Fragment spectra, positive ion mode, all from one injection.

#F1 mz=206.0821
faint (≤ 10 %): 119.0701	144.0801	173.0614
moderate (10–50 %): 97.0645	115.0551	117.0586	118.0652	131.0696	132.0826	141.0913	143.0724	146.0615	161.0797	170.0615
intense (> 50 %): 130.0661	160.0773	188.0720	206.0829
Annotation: [M+H]+ of C11H11NO3. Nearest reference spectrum Indolelactic acid, O=C(O)C(O)Cc1c[nH]c2ccccc12; the fit is partial, so an isomer is as likely. It comes off at 174 s.
Annotated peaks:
- 115.0551: C9H7+ (C2H5NO3 lost)
- 118.0652: C8H8N+ (C3H4O3 lost)
- 130.0661: C9H8N+ (C2H4O3 lost)
- 146.0615: C9H8NO+ (C2H4O2 lost)
- 160.0773: C10H10NO+ (CH2O2 lost)
- 170.0615: C11H8NO+ (2 H2O lost)
- 188.0720: C11H10NO2+ (H2O lost)
- 206.0829: C11H12NO3+ (precursor)

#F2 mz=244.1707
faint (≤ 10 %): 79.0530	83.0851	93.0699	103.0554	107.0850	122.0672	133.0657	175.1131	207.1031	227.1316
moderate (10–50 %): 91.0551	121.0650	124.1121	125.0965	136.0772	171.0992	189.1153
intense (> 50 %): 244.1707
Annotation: Ion formula C16H22NO+; adduct and structure open. It comes off at 176 s.
Annotated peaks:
- 83.0851: C6H11+
- 91.0551: C7H7+
- 93.0699: C7H9+
- 103.0554: C8H7+
- 107.0850: C8H11+
- 121.0650: C8H9O+
- 124.1121: C8H14N+
- 125.0965: C8H13O+
- 133.0657: C9H9O+
- 136.0772: C8H10NO+
- 175.1131: C12H15O+ (C4H7N lost)
- 189.1153: C12H15NO+•
- 244.1707: C16H22NO+ (precursor)

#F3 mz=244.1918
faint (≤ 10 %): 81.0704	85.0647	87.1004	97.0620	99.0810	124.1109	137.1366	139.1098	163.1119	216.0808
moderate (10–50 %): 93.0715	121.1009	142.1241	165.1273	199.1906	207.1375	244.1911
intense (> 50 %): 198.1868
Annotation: Ion formula C13H26NO3+; adduct and structure open. It comes off at 181 s.
Annotated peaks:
- 81.0704: C6H9+
- 85.0647: C5H9O+
- 99.0810: C6H11O+
- 121.1009: C9H13+
- 142.1241: C8H16NO+
- 163.1119: C11H15O+ (C2H11NO2 lost)
- 165.1273: C11H17O+ (C2H9NO2 lost)
- 198.1868: C12H24NO+ (CH2O2 lost)
- 244.1911: C13H26NO3+ (precursor)

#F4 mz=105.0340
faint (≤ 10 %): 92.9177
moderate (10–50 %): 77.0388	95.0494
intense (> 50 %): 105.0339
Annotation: Ion formula C7H5O+; adduct and structure open. It comes off at 189 s.
Chance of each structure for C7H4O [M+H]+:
- bicyclo[3.1.0]hexa-1,3,5-triene-2-carbaldehyde, O=Cc1ccc2cc1-2, p=0.04
- bicyclo[2.2.1]hepta-1(6),3,5-trien-2-one, O=C1C=C2C=C=C1C2, p=0.04
- hept-1-en-3,5-diyn-1-one, CC#CC#CC=C=O, p=0.04
- something else, p=0.88
Annotated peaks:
- 77.0388: C6H5+ (CO lost)
- 105.0339: C7H5O+ (precursor)

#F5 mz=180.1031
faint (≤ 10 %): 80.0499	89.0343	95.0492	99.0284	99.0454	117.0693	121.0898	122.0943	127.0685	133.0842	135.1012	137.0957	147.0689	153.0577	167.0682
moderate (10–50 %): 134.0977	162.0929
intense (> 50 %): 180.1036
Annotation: Ion formula C10H14NO2+; adduct and structure open. It comes off at 191 s.
Chance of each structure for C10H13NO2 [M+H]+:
- fusaric acid, CCCCc1ccc(C(=O)O)nc1, p=0.10
- 2-hydroxy-2-phenylbutanamide, CCC(O)(C(N)=O)c1ccccc1, p=0.05
- something else, p=0.85
Annotated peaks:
- 80.0499: C5H6N+
- 95.0492: C6H7O+ (C4H7NO lost)
- 99.0454: C5H7O2+ (C5H7N lost)
- 121.0898: C8H11N+•
- 134.0977: C9H12N+ (CH2O2 lost)
- 147.0689: C9H9NO+•
- 162.0929: C10H12NO+ (H2O lost)
- 180.1036: C10H14NO2+ (precursor)

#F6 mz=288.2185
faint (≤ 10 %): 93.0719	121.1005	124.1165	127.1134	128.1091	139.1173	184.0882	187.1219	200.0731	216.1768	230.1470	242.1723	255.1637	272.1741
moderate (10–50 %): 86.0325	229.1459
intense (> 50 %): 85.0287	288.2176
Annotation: Ion formula C15H30NO4+; adduct and structure open. It comes off at 191 s.
Annotated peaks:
- 85.0287: C4H5O2+
- 288.2176: C15H30NO4+ (precursor)

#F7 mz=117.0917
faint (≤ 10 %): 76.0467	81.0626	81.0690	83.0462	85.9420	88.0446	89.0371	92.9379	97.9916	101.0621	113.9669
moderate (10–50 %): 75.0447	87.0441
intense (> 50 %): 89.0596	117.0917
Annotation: Likely formula C6H12O2 ([M+H]+, ion C6H13O2+). It comes off at 193 s.
Chance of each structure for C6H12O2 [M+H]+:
- hexanoate, CCCCCC(=O)O, p=0.37
- 4-Methylvaleric acid, CC(C)CCC(=O)O, p=0.07
- 2-Methylvaleric Acid, CCCC(C)C(=O)O, p=0.04
- 2,2-dimethylbutyric acid, CCC(C)(C)C(=O)O, p=0.03
- 2-ethylbutyric acid, CCC(CC)C(=O)O, p=0.03
- something else, p=0.46
Annotated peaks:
- 75.0447: C3H7O2+ (C3H6 lost)
- 87.0441: C4H7O2+ (C2H6 lost)
- 89.0596: C4H9O2+ (C2H4 lost)
- 117.0917: C6H13O2+ (precursor)

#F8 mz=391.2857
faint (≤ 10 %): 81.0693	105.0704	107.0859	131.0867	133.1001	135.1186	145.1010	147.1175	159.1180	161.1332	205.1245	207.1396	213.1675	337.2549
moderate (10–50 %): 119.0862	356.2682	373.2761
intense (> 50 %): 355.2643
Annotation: Ion formula C24H39O4+; adduct and structure open. It comes off at 205 s.
Annotated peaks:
- 81.0693: C6H9+
- 105.0704: C8H9+
- 107.0859: C8H11+
- 119.0862: C9H11+
- 131.0867: C10H11+
- 145.1010: C11H13+
- 147.1175: C11H15+
- 159.1180: C12H15+
- 161.1332: C12H17+
- 207.1396: C13H19O2+
- 337.2549: C24H33O+ (3 H2O lost)
- 355.2643: C24H35O2+ (2 H2O lost)
- 373.2761: C24H37O3+ (H2O lost)

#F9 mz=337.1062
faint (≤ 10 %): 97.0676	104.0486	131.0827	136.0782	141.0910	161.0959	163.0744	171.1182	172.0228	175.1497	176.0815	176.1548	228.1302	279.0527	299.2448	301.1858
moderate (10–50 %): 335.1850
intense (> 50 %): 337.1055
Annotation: Not annotated. It comes off at 205 s.

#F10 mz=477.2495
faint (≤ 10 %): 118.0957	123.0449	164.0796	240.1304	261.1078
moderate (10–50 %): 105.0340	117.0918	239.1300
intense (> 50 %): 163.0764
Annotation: Ion formula C26H37O8+; adduct and structure open. It comes off at 214 s.
Chance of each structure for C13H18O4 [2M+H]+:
- 1-(2-hydroxypropoxy)propan-2-yl benzoate, CC(O)COCC(C)OC(=O)c1ccccc1, p=0.30
- 3-(3-hydroxypropoxy)propyl benzoate, O=C(OCCCOCCCO)c1ccccc1, p=0.12
- 1-(1-hydroxypropan-2-yloxy)propan-2-yl benzoate, CC(CO)OCC(C)OC(=O)c1ccccc1, p=0.08
- 2-(2-hydroxypropoxy)propyl benzoate, CC(O)COC(C)COC(=O)c1ccccc1, p=0.07
- something else, p=0.43
Annotated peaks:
- 105.0340: C7H5O+
- 117.0918: C6H13O2+
- 163.0764: C10H11O2+
- 239.1300: C13H19O4+

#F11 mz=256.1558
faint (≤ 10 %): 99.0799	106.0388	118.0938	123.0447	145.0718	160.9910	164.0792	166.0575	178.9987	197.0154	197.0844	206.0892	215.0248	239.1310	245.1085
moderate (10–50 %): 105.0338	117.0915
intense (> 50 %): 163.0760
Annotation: Likely formula C13H18O4 ([M+NH4]+, ion C13H22NO4+). Likely class: Benzene and substituted derivatives. It comes off at 215 s.
Chance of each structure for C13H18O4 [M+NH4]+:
- 1-(2-hydroxypropoxy)propan-2-yl benzoate, CC(O)COCC(C)OC(=O)c1ccccc1, p=0.28
- 1-(1-hydroxypropan-2-yloxy)propan-2-yl benzoate, CC(CO)OCC(C)OC(=O)c1ccccc1, p=0.09
- 2-(2-hydroxypropoxy)propyl benzoate, CC(O)COC(C)COC(=O)c1ccccc1, p=0.07
- 2-(1-hydroxypropan-2-yloxy)propyl benzoate, CC(CO)OC(C)COC(=O)c1ccccc1, p=0.03
- something else, p=0.53
Annotated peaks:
- 105.0338: C7H5O+
- 117.0915: C6H13O2+
- 163.0760: C10H11O2+ (C3H11NO2 lost)

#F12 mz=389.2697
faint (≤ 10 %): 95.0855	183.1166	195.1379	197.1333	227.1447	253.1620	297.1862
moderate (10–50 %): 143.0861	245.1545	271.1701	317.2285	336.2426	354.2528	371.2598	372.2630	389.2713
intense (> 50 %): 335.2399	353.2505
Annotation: Ion formula C24H37O4+; adduct and structure open. It comes off at 218 s.
Annotated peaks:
- 95.0855: C7H11+
- 143.0861: C11H11+
- 183.1166: C14H15+
- 195.1379: C12H19O2+
- 197.1333: C15H17+
- 227.1447: C16H19O+
- 245.1545: C16H21O2+
- 271.1701: C18H23O2+
- 317.2285: C24H29+ (H8O4 lost)
- 335.2399: C24H31O+ (3 H2O lost)
- 353.2505: C24H33O2+ (2 H2O lost)
- 371.2598: C24H35O3+ (H2O lost)
- 389.2713: C24H37O4+ (precursor)

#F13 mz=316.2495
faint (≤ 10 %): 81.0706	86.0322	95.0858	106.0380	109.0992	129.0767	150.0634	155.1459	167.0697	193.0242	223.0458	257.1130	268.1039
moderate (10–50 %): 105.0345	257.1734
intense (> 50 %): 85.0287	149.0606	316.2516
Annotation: Ion formula C17H34NO4+; adduct and structure open. It comes off at 218 s.
Annotated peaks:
- 85.0287: C4H5O2+
- 105.0345: C7H5O+
- 149.0606: C9H9O2+
- 316.2516: C17H34NO4+ (precursor)

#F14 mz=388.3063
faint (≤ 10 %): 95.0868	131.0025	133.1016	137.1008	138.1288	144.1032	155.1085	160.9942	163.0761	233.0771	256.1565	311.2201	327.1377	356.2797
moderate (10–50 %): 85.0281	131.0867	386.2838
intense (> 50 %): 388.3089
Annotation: Lipid: CAR 14:0;O (C21H41NO5, [M+H]+). The places of the oxygens and of any double bond are not determined. It comes off at 223 s.
Annotated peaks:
- 85.0281: C4H5O2+
- 95.0868: C7H11+
- 131.0867: C10H11+
- 133.1016: C10H13+
- 138.1288: C9H16N+
- 144.1032: C7H14NO2+
- 163.0761: C10H11O2+
- 356.2797: C20H38NO4+ (CH4O lost)
- 388.3089: C21H42NO5+ (precursor)

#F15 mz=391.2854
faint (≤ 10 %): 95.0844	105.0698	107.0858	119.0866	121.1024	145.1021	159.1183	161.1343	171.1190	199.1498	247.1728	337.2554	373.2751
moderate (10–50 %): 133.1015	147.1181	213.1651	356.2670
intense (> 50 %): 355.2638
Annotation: Ion formula C24H39O4+; adduct and structure open. It comes off at 236 s.
Annotated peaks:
- 105.0698: C8H9+
- 107.0858: C8H11+
- 119.0866: C9H11+
- 121.1024: C9H13+
- 133.1015: C10H13+
- 145.1021: C11H13+
- 147.1181: C11H15+
- 159.1183: C12H15+
- 199.1498: C15H19+
- 213.1651: C16H21+
- 337.2554: C24H33O+ (3 H2O lost)
- 355.2638: C24H35O2+ (2 H2O lost)
- 373.2751: C24H37O3+ (H2O lost)

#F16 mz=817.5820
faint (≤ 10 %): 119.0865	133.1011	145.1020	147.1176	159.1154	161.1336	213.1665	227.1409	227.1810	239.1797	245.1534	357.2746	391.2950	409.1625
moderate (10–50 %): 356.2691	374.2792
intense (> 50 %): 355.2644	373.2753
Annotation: Tentative composition C48H81O10+. It comes off at 236 s.
Chance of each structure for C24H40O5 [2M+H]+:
- cholic acid, CC(CCC(=O)O)C1CCC2C3C(O)CC4CC(O)CCC4(C)C3CC(O)C12C, p=0.30
- something else, p=0.70
Annotated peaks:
- 119.0865: C9H11+
- 133.1011: C10H13+
- 145.1020: C11H13+
- 147.1176: C11H15+
- 161.1336: C12H17+
- 227.1810: C17H23+
- 239.1797: C18H23+
- 245.1534: C16H21O2+
- 355.2644: C24H35O2+
- 373.2753: C24H37O3+

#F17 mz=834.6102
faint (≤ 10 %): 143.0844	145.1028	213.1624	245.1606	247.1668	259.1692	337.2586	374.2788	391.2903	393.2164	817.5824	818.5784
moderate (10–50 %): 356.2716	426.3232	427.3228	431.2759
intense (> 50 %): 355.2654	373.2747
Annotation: Ion formula C48H84NO10+; adduct and structure open. It comes off at 237 s.
Annotated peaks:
- 145.1028: C11H13+
- 259.1692: C17H23O2+
- 337.2586: C17H37O6+
- 355.2654: C24H35O2+
- 373.2747: C24H37O3+
- 426.3232: C24H44NO5+
- 427.3228: C28H43O3+
- 431.2759: C33H35+
- 817.5824: C48H81O10+ (NH3 lost)
- 818.5784: C47H80NO10+ (CH4 lost)

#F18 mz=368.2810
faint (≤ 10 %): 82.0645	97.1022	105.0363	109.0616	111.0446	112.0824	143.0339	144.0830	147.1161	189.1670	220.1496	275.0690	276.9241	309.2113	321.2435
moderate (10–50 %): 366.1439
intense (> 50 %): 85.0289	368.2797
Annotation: Ion formula C21H38NO4+; adduct and structure open. Likely class: Fatty Acyls. It comes off at 248 s.
Annotated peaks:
- 82.0645: C5H8N+
- 85.0289: C4H5O2+
- 97.1022: C7H13+
- 111.0446: C6H7O2+
- 143.0339: C6H7O4+
- 321.2435: C20H33O3+ (CH5NO lost)
- 368.2797: C21H38NO4+ (precursor)

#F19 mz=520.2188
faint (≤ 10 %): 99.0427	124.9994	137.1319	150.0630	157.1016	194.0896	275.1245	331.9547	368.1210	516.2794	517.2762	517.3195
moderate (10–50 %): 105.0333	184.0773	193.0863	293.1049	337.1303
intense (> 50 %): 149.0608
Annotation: Likely formula C26H30O10 ([M+NH4]+, ion C26H34NO10+). It comes off at 292 s.
Chance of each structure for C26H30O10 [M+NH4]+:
- O=C(CCC(=O)OCCOCCOC(=O)c1ccccc1)OCCOCCOC(=O)c1ccccc1 (in silico), p=0.23
- something else, p=0.77
Annotated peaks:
- 105.0333: C7H5O+
- 149.0608: C9H9O2+
- 184.0773: C12H10NO+
- 193.0863: C11H13O3+
- 293.1049: C15H17O6+
- 337.1303: C17H21O7+

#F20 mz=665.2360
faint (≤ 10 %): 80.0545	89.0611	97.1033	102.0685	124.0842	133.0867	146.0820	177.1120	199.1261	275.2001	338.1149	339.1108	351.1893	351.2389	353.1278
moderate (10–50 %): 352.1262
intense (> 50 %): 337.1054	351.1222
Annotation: Unassigned. It comes off at 303 s.

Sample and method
Organism: Homo sapiens
Mass spectrometer: maXis
Clinical group: vaginal birth
Treatment: antibiotic use within <1 month
Material: stool
Extract: 90% EtOH
Data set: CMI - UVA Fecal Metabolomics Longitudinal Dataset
